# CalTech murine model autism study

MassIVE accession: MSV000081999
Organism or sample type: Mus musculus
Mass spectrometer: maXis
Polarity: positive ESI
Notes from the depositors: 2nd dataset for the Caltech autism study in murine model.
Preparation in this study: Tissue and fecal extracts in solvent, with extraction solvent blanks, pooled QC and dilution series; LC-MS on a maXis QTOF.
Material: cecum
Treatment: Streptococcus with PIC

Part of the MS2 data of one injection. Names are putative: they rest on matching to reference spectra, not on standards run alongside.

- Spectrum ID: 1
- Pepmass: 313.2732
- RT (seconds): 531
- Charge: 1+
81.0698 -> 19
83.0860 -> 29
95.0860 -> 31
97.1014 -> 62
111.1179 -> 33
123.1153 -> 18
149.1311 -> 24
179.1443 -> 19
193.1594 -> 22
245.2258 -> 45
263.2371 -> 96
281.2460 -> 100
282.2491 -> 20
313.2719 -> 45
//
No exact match. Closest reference: FA 15:1 methyl ester ([M+H]+ 255.2319), shifted by +58.0419 (+C3H6O). Likely C19H36O3, observed as [M+H]+. Treat the relationship as a lead only.
Annotated peaks: m/z 313.2719 C19H37O3+ precursor | m/z 281.2460 C18H33O2+ | m/z 263.2371 C18H31O+ | m/z 111.1179 C8H15+ | m/z 97.1014 C7H13+ | m/z 95.0860 C7H11+ | m/z 83.0860 C6H11+ | m/z 81.0698 C6H9+

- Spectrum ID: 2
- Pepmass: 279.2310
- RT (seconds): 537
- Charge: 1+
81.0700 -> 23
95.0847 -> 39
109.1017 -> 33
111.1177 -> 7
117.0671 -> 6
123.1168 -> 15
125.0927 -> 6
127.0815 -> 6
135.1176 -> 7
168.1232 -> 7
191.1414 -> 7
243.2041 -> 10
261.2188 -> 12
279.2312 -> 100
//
The ion is C18H31O2+.
Annotated peaks: m/z 279.2312 C18H31O2+ precursor | m/z 135.1176 C10H15+ | m/z 123.1168 C9H15+ | m/z 111.1177 C8H15+ | m/z 109.1017 C8H13+ | m/z 95.0847 C7H11+ | m/z 81.0700 C6H9+

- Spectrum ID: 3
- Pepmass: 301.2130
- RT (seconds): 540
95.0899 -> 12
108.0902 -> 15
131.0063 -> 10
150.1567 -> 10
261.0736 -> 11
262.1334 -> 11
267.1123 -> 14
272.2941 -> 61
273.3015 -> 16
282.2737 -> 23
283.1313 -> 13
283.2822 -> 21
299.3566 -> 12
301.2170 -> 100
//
No annotation.

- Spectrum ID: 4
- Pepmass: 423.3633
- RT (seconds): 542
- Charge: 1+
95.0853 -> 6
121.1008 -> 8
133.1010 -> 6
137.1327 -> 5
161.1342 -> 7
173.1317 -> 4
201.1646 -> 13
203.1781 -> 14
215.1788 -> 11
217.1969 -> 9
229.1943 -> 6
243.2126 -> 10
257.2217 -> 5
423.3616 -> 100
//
The ion is C30H47O+.
Annotated peaks: m/z 423.3616 C30H47O+ precursor | m/z 243.2126 C18H27+ | m/z 229.1943 C17H25+ | m/z 217.1969 C16H25+ | m/z 215.1788 C16H23+ | m/z 203.1781 C15H23+ | m/z 201.1646 C15H21+ | m/z 173.1317 C13H17+ | m/z 137.1327 C10H17+ | m/z 133.1010 C10H13+ | m/z 121.1008 C9H13+ | m/z 95.0853 C7H11+

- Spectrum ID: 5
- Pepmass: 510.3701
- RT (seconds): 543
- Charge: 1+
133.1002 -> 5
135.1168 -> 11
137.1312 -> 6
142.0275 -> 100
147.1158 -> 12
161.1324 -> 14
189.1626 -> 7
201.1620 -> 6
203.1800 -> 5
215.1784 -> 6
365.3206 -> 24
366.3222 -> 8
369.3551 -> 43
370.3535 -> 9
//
Level 3: C29H52NO4P | [M+H]+ | CC(C)CCCC(C)C1CCC2C3CC=C4CC(OP(=O)(O)OCCN)CCC4(C)C3CCC12C or isomer.
Annotated peaks: m/z 215.1784 C16H23+ | m/z 203.1800 C15H23+ | m/z 189.1626 C14H21+ | m/z 161.1324 C12H17+ | m/z 147.1158 C11H15+ | m/z 137.1312 C10H17+ | m/z 135.1168 C10H15+ | m/z 133.1002 C10H13+

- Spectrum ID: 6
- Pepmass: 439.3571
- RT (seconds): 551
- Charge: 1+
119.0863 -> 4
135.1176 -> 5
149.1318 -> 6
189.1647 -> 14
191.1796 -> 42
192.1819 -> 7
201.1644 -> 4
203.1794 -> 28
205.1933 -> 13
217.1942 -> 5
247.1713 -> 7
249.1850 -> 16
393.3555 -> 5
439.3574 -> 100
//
The ion is C30H47O2+. Likely class: Prenol lipids.
Annotated peaks: m/z 439.3574 C30H47O2+ precursor | m/z 249.1850 C16H25O2+ | m/z 247.1713 C16H23O2+ | m/z 217.1942 C16H25+ | m/z 203.1794 C15H23+ | m/z 201.1644 C15H21+ | m/z 191.1796 C14H23+ | m/z 189.1647 C14H21+ | m/z 149.1318 C11H17+ | m/z 135.1176 C10H15+ | m/z 119.0863 C9H11+

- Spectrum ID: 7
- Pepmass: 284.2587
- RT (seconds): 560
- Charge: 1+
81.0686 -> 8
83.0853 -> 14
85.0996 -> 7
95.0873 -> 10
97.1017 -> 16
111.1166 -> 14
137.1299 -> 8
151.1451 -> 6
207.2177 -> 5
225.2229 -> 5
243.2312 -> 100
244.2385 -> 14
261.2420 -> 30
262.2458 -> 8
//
The ion is C17H34NO2+.
Annotated peaks: m/z 243.2312 C15H31O2+ | m/z 225.2229 C15H29O+ | m/z 111.1166 C8H15+ | m/z 97.1017 C7H13+ | m/z 83.0853 C6H11+ | m/z 81.0686 C6H9+

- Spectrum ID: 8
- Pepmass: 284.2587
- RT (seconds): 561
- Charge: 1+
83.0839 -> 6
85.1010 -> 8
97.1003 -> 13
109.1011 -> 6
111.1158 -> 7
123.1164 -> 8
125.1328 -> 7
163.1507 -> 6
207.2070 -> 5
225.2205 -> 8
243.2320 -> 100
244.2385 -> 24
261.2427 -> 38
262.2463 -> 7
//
The ion is C17H34NO2+.
Annotated peaks: m/z 243.2320 C15H31O2+ | m/z 225.2205 C15H29O+ | m/z 125.1328 C9H17+ | m/z 123.1164 C9H15+ | m/z 111.1158 C8H15+ | m/z 109.1011 C8H13+ | m/z 97.1003 C7H13+ | m/z 85.1010 C6H13+

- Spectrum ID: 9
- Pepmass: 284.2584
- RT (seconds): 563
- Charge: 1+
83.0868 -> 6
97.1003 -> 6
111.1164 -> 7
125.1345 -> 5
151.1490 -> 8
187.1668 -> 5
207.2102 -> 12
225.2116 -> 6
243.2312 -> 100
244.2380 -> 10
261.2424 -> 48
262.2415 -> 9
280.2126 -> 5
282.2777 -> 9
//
The ion is C17H34NO2+.
Annotated peaks: m/z 243.2312 C15H31O2+ | m/z 207.2102 C15H27+ | m/z 151.1490 C11H19+ | m/z 111.1164 C8H15+ | m/z 97.1003 C7H13+ | m/z 83.0868 C6H11+

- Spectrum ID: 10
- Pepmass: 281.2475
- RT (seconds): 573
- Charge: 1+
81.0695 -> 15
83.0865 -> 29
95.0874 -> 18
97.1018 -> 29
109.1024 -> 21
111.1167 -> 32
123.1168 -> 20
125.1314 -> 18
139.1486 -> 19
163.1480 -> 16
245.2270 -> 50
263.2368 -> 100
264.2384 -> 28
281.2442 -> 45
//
The ion is C18H33O2+.
Annotated peaks: m/z 263.2368 C18H31O+ | m/z 245.2270 C18H29+ | m/z 163.1480 C12H19+ | m/z 139.1486 C10H19+ | m/z 125.1314 C9H17+ | m/z 123.1168 C9H15+ | m/z 111.1167 C8H15+ | m/z 109.1024 C8H13+ | m/z 97.1018 C7H13+ | m/z 83.0865 C6H11+ | m/z 81.0695 C6H9+

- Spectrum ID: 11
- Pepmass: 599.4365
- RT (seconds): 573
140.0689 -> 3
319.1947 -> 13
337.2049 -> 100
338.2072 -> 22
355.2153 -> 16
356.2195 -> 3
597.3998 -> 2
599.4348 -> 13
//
Unknown.

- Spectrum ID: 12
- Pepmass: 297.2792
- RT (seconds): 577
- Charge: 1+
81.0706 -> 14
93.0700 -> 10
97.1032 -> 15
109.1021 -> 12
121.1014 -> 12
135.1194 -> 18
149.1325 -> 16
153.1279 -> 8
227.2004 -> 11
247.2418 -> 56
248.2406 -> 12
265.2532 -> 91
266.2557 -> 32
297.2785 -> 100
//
The ion is C19H37O2+. Likely class: Fatty Acyls.
Annotated peaks: m/z 297.2785 C19H37O2+ precursor | m/z 265.2532 C18H33O+ | m/z 247.2418 C18H31+ | m/z 227.2004 C14H27O2+ | m/z 153.1279 C10H17O+ | m/z 149.1325 C11H17+ | m/z 121.1014 C9H13+ | m/z 109.1021 C8H13+ | m/z 93.0700 C7H9+ | m/z 81.0706 C6H9+

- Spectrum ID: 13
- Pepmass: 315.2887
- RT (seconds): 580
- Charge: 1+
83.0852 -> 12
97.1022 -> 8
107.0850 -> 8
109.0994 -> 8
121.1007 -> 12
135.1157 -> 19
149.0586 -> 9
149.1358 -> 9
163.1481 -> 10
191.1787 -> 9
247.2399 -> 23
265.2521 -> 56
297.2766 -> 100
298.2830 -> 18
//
Ion C19H39O3+, likely [M+H]+ of C19H38O3; structure open. Likely class: Fatty Acyls.
Annotated peaks: m/z 297.2766 C19H37O2+ | m/z 265.2521 C18H33O+ | m/z 163.1481 C12H19+ | m/z 135.1157 C10H15+ | m/z 121.1007 C9H13+ | m/z 107.0850 C8H11+ | m/z 97.1022 C7H13+ | m/z 83.0852 C6H11+

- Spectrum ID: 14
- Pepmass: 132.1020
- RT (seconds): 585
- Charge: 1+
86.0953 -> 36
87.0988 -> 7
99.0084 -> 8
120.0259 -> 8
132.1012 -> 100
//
Ion C6H14NO2+, likely [M+H]+ of C6H13NO2; structure open. Likely class: Carboxylic acids and derivatives.
Annotated peaks: m/z 132.1012 C6H14NO2+ precursor | m/z 86.0953 C5H12N+
Candidates for C6H13NO2 [M+H]+, with the chance of each: 0.34 Leucine, CC(C)CC(N)C(=O)O | 0.04 Isoleucine, CCC(C)C(N)C(=O)O | 0.62 none of these

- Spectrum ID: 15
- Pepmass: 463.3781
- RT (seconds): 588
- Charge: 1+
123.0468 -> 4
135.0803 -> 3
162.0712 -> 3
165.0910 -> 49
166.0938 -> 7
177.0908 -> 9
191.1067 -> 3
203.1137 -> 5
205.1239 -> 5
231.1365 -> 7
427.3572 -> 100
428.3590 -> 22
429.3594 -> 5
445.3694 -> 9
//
The ion is C29H51O4+. Likely class: Prenol lipids.
Annotated peaks: m/z 445.3694 C29H49O3+ | m/z 427.3572 C29H47O2+ | m/z 231.1365 C15H19O2+ | m/z 205.1239 C13H17O2+ | m/z 177.0908 C11H13O2+ | m/z 165.0910 C10H13O2+

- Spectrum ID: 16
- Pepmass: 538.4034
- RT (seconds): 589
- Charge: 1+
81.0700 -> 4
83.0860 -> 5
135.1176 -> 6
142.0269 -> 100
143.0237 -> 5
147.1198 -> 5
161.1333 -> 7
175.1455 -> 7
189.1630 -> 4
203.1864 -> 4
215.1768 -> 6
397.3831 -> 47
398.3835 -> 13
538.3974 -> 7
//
Ion C31H57NO4P+, likely [M+H]+ of C31H56NO4P; structure open. Likely class: Steroids and steroid derivatives.
Annotated peaks: m/z 538.3974 C31H57NO4P+ precursor | m/z 397.3831 C29H49+ | m/z 161.1333 C12H17+ | m/z 142.0269 C2H9NO4P+ | m/z 135.1176 C10H15+ | m/z 83.0860 C6H11+ | m/z 81.0700 C6H9+
Candidates for C31H56NO4P [M+H]+, with the chance of each: 0.30 CCC(CCC(C)C1CCC2C3CC=C4CC(OP(=O)(O)OCCN)CCC4(C)C3CCC12C)C(C)C | 0.70 none of these

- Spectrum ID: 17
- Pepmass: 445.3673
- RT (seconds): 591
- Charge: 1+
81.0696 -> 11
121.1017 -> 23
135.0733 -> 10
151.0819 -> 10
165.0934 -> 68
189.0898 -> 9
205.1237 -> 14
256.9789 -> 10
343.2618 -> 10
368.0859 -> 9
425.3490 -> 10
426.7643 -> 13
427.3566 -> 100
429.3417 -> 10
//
The ion is C29H49O3+.
Annotated peaks: m/z 427.3566 C29H47O2+ | m/z 343.2618 C23H35O2+ | m/z 205.1237 C13H17O2+ | m/z 189.0898 C12H13O2+ | m/z 121.1017 C9H13+ | m/z 81.0696 C6H9+

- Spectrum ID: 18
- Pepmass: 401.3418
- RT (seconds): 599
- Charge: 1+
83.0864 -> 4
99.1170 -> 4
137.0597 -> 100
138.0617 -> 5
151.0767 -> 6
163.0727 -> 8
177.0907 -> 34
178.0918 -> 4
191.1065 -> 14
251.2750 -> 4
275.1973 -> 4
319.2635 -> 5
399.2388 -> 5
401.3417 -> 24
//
The ion is C27H45O2+. Likely class: Prenol lipids.
Annotated peaks: m/z 401.3417 C27H45O2+ precursor | m/z 319.2635 C21H35O2+ | m/z 251.2750 C18H35+ | m/z 191.1065 C12H15O2+ | m/z 177.0907 C11H13O2+ | m/z 151.0767 C9H11O2+ | m/z 137.0597 C8H9O2+ | m/z 99.1170 C7H15+ | m/z 83.0864 C6H11+
Candidates for C27H44O2 [M+H]+, with the chance of each: 0.30 CC(=CCCC1(C)CCc2cc(O)cc(C)c2O1)CCCC(C)CCCC(C)C | 0.70 none of these

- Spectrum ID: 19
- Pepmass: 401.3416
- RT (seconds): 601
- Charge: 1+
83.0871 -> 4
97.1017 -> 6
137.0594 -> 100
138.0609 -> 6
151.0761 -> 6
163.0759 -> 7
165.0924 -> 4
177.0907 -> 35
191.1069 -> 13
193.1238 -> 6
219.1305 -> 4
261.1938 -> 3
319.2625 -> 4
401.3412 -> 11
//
The ion is C27H45O2+. Likely class: Prenol lipids.
Annotated peaks: m/z 401.3412 C27H45O2+ precursor | m/z 319.2625 C21H35O2+ | m/z 193.1238 C12H17O2+ | m/z 191.1069 C12H15O2+ | m/z 177.0907 C11H13O2+ | m/z 163.0759 C10H11O2+ | m/z 151.0761 C9H11O2+ | m/z 137.0594 C8H9O2+ | m/z 97.1017 C7H13+
Candidates for C27H44O2 [M+H]+, with the chance of each: 0.30 CC(=CCCC1(C)CCc2cc(O)cc(C)c2O1)CCCC(C)CCCC(C)C | 0.70 none of these

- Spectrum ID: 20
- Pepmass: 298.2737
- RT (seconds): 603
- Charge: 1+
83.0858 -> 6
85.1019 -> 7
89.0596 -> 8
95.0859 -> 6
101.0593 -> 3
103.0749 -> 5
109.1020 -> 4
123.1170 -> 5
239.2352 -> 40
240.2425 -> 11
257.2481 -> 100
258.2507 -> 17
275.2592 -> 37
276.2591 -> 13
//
The ion is C18H36NO2+.
Annotated peaks: m/z 257.2481 C16H33O2+ | m/z 239.2352 C16H31O+ | m/z 123.1170 C9H15+ | m/z 109.1020 C8H13+ | m/z 103.0749 C5H11O2+ | m/z 95.0859 C7H11+ | m/z 85.1019 C6H13+ | m/z 83.0858 C6H11+

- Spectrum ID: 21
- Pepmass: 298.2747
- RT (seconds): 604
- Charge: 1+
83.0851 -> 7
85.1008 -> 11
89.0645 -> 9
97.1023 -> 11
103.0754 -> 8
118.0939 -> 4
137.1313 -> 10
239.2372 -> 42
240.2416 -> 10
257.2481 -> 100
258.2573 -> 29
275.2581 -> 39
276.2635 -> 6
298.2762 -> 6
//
The ion is C18H36NO2+.
Annotated peaks: m/z 298.2762 C18H36NO2+ precursor | m/z 257.2481 C16H33O2+ | m/z 239.2372 C16H31O+ | m/z 137.1313 C10H17+ | m/z 103.0754 C5H11O2+ | m/z 97.1023 C7H13+ | m/z 85.1008 C6H13+ | m/z 83.0851 C6H11+

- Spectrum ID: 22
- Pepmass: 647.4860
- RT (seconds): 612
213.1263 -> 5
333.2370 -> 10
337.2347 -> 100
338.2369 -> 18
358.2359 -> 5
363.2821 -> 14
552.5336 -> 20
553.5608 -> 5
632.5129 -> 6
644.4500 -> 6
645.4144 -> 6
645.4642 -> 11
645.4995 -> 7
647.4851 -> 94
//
No confident match or formula.

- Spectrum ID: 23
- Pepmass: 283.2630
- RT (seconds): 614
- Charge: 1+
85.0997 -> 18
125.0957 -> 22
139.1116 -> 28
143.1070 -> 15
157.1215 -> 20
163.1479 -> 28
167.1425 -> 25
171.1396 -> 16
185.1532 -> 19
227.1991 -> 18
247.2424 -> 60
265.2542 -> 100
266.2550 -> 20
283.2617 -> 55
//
The ion is C18H35O2+.
Annotated peaks: m/z 283.2617 C18H35O2+ precursor | m/z 265.2542 C18H33O+ | m/z 247.2424 C18H31+ | m/z 227.1991 C14H27O2+ | m/z 185.1532 C11H21O2+ | m/z 167.1425 C11H19O+ | m/z 157.1215 C9H17O2+ | m/z 143.1070 C8H15O2+ | m/z 139.1116 C9H15O+ | m/z 125.0957 C8H13O+

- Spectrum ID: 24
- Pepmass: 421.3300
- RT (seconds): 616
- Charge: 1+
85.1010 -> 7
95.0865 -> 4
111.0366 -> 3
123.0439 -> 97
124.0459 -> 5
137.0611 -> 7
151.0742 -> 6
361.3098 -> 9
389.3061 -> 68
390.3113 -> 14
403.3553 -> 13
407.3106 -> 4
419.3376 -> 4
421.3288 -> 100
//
Ion C26H45O4+, likely [M+H]+ of C26H44O4; structure open.
Annotated peaks: m/z 421.3288 C26H45O4+ precursor | m/z 389.3061 C25H41O3+ | m/z 361.3098 C24H41O2+ | m/z 151.0742 C9H11O2+ | m/z 137.0611 C8H9O2+ | m/z 123.0439 C7H7O2+ | m/z 95.0865 C7H11+ | m/z 85.1010 C6H13+
Candidates for C26H44O4 [M+H]+, with the chance of each: 0.14 COC(=O)CCCCCCCCCCCCCCCCCCc1cc(O)cc(O)c1 (in silico) | 0.04 CCCCCCCCCCCCCCCCC(Cc1cc(O)cc(O)c1)C(=O)OC (in silico) | 0.82 none of these

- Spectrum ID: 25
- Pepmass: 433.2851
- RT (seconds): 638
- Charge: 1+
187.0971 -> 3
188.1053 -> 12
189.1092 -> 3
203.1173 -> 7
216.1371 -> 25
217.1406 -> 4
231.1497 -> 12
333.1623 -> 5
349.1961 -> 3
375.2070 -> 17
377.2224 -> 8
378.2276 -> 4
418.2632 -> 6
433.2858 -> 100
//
Ion C28H37N2O2+, likely [M+H]+ of C28H36N2O2; structure open. Likely class: Quinolines and derivatives.
Annotated peaks: m/z 433.2858 C28H37N2O2+ precursor | m/z 377.2224 C24H29N2O2+ | m/z 375.2070 C24H27N2O2+ | m/z 333.1623 C21H21N2O2+ | m/z 231.1497 C14H19N2O+ | m/z 216.1371 C14H18NO+ | m/z 203.1173 C12H15N2O+
Candidates for C28H36N2O2 [M+H]+, with the chance of each: 0.60 CCOc1ccc2c(c1)C(C)=CC(C)(C)N2c1cc(OCC)cc2c1NC(C)(C)C=C2C | 0.40 none of these

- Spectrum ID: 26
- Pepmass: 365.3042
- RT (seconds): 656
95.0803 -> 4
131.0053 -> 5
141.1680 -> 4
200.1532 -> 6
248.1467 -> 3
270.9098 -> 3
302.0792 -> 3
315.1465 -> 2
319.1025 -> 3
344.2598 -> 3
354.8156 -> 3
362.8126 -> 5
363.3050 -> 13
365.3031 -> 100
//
No annotation.

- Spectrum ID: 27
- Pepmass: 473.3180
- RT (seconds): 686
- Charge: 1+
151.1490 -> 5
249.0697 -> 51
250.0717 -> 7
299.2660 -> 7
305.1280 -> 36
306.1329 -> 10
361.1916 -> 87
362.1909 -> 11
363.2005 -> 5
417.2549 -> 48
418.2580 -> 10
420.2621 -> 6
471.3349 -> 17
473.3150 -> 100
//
Ion C29H46O3P+, likely [M+H]+ of C29H45O3P; structure open. Likely class: Benzene and substituted derivatives.
Annotated peaks: m/z 473.3150 C29H46O3P+ precursor | m/z 417.2549 C25H38O3P+ | m/z 361.1916 C21H30O3P+ | m/z 305.1280 C17H22O3P+ | m/z 151.1490 C11H19+
Candidates for C29H45O3P [M+H]+, with the chance of each: 0.25 CC(C)(C)c1ccc(OP(C)(=O)Oc2ccc(C(C)(C)C)cc2C(C)(C)C)c(C(C)(C)C)c1 | 0.14 bis(2,4-ditert-butylphenyl) methyl phosphite, COP(Oc1ccc(C(C)(C)C)cc1C(C)(C)C)Oc1ccc(C(C)(C)C)cc1C(C)(C)C | 0.11 Cc1cc(C(C)(C)C)c(OP(O)Oc2ccc(C(C)(C)C)cc2C(C)(C)C)c(C(C)(C)C)c1 | 0.50 none of these

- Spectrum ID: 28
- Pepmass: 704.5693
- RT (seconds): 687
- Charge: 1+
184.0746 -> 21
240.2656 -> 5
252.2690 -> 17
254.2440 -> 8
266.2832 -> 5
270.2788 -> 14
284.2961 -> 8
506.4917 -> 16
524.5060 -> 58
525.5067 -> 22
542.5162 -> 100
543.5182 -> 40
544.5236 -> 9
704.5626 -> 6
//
Ion C39H78NO9+, likely [M+H]+ of C39H77NO9; structure open. Likely class: Sphingolipids.
Annotated peaks: m/z 542.5162 C33H68NO4+ | m/z 524.5060 C33H66NO3+ | m/z 506.4917 C33H64NO2+ | m/z 284.2961 C18H38NO+ | m/z 270.2788 C17H36NO+ | m/z 266.2832 C18H36N+ | m/z 252.2690 C17H34N+ | m/z 184.0746 C12H10NO+

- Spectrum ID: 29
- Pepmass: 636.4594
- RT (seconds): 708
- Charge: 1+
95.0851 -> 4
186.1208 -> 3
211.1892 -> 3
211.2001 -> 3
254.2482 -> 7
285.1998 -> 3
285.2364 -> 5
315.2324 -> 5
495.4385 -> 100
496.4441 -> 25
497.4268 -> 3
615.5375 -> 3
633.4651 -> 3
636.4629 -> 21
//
Level 3: PE 28:0 | C33H66NO8P | [M+H]+.
Annotated peaks: m/z 636.4629 C33H67NO8P+ precursor | m/z 495.4385 C31H59O4+ | m/z 315.2324 C21H31O2+ | m/z 254.2482 C16H32NO+ | m/z 95.0851 C7H11+

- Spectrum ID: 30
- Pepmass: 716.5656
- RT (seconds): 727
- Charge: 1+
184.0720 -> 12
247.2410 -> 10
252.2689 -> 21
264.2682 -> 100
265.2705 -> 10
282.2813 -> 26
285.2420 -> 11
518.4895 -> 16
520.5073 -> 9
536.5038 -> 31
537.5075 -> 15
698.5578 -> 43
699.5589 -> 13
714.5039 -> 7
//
Ion C40H78NO9+, likely [M+H]+ of C40H77NO9; structure open. Likely class: Sphingolipids.
Annotated peaks: m/z 698.5578 C40H76NO8+ | m/z 536.5038 C34H66NO3+ | m/z 520.5073 C34H66NO2+ | m/z 518.4895 C34H64NO2+ | m/z 285.2420 C17H33O3+ | m/z 282.2813 C18H36NO+ | m/z 264.2682 C18H34N+ | m/z 252.2689 C17H34N+ | m/z 247.2410 C18H31+

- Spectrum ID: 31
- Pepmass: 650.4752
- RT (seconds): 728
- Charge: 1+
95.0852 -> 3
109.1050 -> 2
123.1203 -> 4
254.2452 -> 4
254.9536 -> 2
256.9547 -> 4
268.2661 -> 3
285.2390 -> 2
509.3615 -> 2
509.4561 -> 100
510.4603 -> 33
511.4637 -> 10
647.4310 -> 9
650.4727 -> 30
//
Level 3: PE 29:0 | C34H68NO8P | [M+H]+.
Annotated peaks: m/z 650.4727 C34H69NO8P+ precursor | m/z 509.4561 C32H61O4+

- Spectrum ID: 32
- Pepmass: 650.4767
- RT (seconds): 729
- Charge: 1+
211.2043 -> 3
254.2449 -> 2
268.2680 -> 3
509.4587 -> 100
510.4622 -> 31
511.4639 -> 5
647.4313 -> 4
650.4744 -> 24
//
PE 29:0, C34H68NO8P, [M+H]+; phosphatidylethanolamine by its class-specific fragments.
Annotated peaks: m/z 650.4744 C34H69NO8P+ precursor | m/z 509.4587 C32H61O4+

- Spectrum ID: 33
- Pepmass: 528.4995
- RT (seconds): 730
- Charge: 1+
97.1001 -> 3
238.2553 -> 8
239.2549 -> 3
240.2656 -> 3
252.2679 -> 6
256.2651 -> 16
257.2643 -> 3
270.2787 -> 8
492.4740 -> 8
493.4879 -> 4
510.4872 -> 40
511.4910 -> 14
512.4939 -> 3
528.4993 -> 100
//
Ion C32H66NO4+, likely [M+H]+ of C32H65NO4; structure open. Likely class: Sphingolipids.
Annotated peaks: m/z 528.4993 C32H66NO4+ precursor | m/z 510.4872 C32H64NO3+ | m/z 492.4740 C32H62NO2+ | m/z 270.2787 C17H36NO+ | m/z 256.2651 C16H34NO+ | m/z 252.2679 C17H34N+ | m/z 97.1001 C7H13+
